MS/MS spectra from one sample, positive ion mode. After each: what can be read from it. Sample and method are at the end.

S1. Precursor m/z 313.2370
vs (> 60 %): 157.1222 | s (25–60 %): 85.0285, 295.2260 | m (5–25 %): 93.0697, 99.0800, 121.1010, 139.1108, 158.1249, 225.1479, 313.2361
Ion formula C18H33O4+; adduct and structure open. Estimated probability 1.00. RT = 11.8 min.
Fragment ions: 313.2361 = C18H33O4+ precursor; 295.2260 = C18H31O3+ (loss of H2O); 225.1479 = C13H21O3+ (loss of C5H12O); 157.1222 = C9H17O2+; 121.1010 = C9H13+; 99.0800 = C6H11O+; 93.0697 = C7H9+; 85.0285 = C4H5O2+

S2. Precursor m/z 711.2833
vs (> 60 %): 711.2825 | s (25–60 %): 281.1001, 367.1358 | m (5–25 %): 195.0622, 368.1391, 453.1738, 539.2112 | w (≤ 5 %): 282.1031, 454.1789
Ion formula C32H48NaO16+; adduct and structure open. Estimated probability 0.99. RT = 11.8 min.
Fragment ions: 711.2825 = C32H48NaO16+ precursor; 367.1358 = C16H24NaO8+; 281.1001 = C12H18NaO6+; 195.0622 = C8H12NaO4+

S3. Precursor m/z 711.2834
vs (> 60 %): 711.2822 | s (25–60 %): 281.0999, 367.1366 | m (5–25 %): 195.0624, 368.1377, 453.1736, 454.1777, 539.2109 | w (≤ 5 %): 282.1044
Ion formula C32H48NaO16+; adduct and structure open. Estimated probability 0.99. RT = 11.9 min.
Fragment ions: 711.2822 = C32H48NaO16+ precursor; 453.1736 = C20H30NaO10+; 367.1366 = C16H24NaO8+; 281.0999 = C12H18NaO6+; 195.0624 = C8H12NaO4+

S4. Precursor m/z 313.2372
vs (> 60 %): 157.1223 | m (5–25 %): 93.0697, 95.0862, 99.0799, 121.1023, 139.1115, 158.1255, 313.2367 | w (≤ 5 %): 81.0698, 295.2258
Ion formula C18H33O4+; adduct and structure open. Estimated probability 1.00. RT = 12.0 min.
Fragment ions: 313.2367 = C18H33O4+ precursor; 295.2258 = C18H31O3+ (loss of H2O); 157.1223 = C9H17O2+; 139.1115 = C9H15O+; 121.1023 = C9H13+; 99.0799 = C6H11O+; 95.0862 = C7H11+; 93.0697 = C7H9+; 81.0698 = C6H9+

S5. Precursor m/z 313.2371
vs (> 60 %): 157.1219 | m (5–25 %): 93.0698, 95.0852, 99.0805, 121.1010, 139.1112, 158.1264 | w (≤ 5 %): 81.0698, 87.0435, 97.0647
Ion formula C18H33O4+; adduct and structure open. Estimated probability 1.00. RT = 12.0 min.
Fragment ions: 157.1219 = C9H17O2+; 139.1112 = C9H15O+; 121.1010 = C9H13+; 99.0805 = C6H11O+; 97.0647 = C6H9O+; 95.0852 = C7H11+; 93.0698 = C7H9+; 87.0435 = C4H7O2+; 81.0698 = C6H9+

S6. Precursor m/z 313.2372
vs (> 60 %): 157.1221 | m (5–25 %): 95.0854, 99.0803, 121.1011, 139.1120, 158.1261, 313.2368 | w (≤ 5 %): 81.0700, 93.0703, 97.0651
Ion formula C18H33O4+; adduct and structure open. Estimated probability 1.00. RT = 12.0 min.
Fragment ions: 313.2368 = C18H33O4+ precursor; 157.1221 = C9H17O2+; 139.1120 = C9H15O+; 121.1011 = C9H13+; 99.0803 = C6H11O+; 97.0651 = C6H9O+; 95.0854 = C7H11+; 93.0703 = C7H9+; 81.0700 = C6H9+

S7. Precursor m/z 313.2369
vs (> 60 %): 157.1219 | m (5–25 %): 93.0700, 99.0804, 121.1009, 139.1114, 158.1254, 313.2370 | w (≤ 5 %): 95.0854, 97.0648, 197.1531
Ion formula C18H33O4+; adduct and structure open. Estimated probability 1.00. RT = 12.0 min.
Fragment ions: 313.2370 = C18H33O4+ precursor; 197.1531 = C12H21O2+; 157.1219 = C9H17O2+; 139.1114 = C9H15O+; 121.1009 = C9H13+; 99.0804 = C6H11O+; 97.0648 = C6H9O+; 95.0854 = C7H11+; 93.0700 = C7H9+

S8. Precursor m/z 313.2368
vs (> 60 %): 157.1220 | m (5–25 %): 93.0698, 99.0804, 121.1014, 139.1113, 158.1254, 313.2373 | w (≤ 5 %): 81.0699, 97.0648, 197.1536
Ion formula C18H33O4+; adduct and structure open. Estimated probability 1.00. RT = 12.1 min.
Fragment ions: 313.2373 = C18H33O4+ precursor; 157.1220 = C9H17O2+; 139.1113 = C9H15O+; 121.1014 = C9H13+; 99.0804 = C6H11O+; 97.0648 = C6H9O+; 93.0698 = C7H9+

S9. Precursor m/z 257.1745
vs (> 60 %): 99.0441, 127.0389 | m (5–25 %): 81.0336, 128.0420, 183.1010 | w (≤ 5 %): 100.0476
Ion C14H25O4+, likely [M+H]+ of C14H24O4; structure open. Estimated probability 0.98. RT = 12.3 min.
Fragment ions: 183.1010 = C10H15O3+ (loss of C4H10O); 127.0389 = C6H7O3+; 99.0441 = C5H7O2+; 81.0336 = C5H5O+

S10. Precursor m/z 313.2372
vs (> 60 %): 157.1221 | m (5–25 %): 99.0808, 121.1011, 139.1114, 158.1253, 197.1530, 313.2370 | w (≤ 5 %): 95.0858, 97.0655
Ion formula C18H33O4+; adduct and structure open. Estimated probability 1.00. RT = 12.3 min.
Fragment ions: 313.2370 = C18H33O4+ precursor; 197.1530 = C12H21O2+; 157.1221 = C9H17O2+; 139.1114 = C9H15O+; 121.1011 = C9H13+; 99.0808 = C6H11O+; 97.0655 = C6H9O+

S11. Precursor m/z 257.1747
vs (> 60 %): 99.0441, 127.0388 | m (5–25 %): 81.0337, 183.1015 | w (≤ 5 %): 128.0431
Ion C14H25O4+, likely [M+H]+ of C14H24O4; structure open. Estimated probability 0.98. RT = 12.3 min.
Fragment ions: 183.1015 = C10H15O3+ (loss of C4H10O); 127.0388 = C6H7O3+; 99.0441 = C5H7O2+; 81.0337 = C5H5O+

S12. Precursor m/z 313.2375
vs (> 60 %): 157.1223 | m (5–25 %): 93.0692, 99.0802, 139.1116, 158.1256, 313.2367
Ion formula C18H33O4+; adduct and structure open. Estimated probability 0.94. RT = 12.3 min.
Fragment ions: 313.2367 = C18H33O4+ precursor; 157.1223 = C9H17O2+; 139.1116 = C9H15O+; 99.0802 = C6H11O+; 93.0692 = C7H9+

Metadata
Sample origin: Burkholderia cenocepacia
MS platform: impact II
Medium: M9 minimal medium
Strain: J2315
Method: positive mode, impact II
Extract: C18 SPE
Genotype: wild type
Study: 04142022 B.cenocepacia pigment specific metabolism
